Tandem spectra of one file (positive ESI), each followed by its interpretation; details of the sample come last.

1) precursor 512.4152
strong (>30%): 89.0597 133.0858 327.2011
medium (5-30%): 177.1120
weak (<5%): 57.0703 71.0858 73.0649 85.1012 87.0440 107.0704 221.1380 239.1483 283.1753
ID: Ion C26H58NO8+, likely [M+NH4]+ of C26H54O8; structure open. Class: Organooxygen compounds. Observed at 6.7 min.
Structure candidates for C26H54O8 [M+NH4]+, most likely first: Dodecylheptaglycol, CCCCCCCCCCCCOCCOCCOCCOCCOCCOCCOCCO 30%; CCCCCCCCCCC(C)OCCOCCOCCOCCOCCOCCOCCO (in silico) 5%; other 65%

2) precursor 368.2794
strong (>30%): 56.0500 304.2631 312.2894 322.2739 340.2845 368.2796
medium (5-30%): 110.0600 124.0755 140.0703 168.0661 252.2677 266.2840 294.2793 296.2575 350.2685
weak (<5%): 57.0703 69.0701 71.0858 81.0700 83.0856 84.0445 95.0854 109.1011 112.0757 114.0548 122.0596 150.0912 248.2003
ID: Composition C21H38NO4+; not identified further. Observed at 6.8 min.

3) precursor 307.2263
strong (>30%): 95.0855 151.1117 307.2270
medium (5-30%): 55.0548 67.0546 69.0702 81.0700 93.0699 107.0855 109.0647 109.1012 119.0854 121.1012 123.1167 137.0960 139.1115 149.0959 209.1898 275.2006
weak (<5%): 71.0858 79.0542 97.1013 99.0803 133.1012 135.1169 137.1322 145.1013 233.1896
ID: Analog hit: FA 18:3;O | [M+H]+ | delta +12.0000 | +C. Ion C19H31O3+, neutral C19H30O3. The scaffold is a hypothesis. Observed at 6.8 min.

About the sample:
Source given for the study: environmental samples
Mass spectrometer: Q Exactive
Run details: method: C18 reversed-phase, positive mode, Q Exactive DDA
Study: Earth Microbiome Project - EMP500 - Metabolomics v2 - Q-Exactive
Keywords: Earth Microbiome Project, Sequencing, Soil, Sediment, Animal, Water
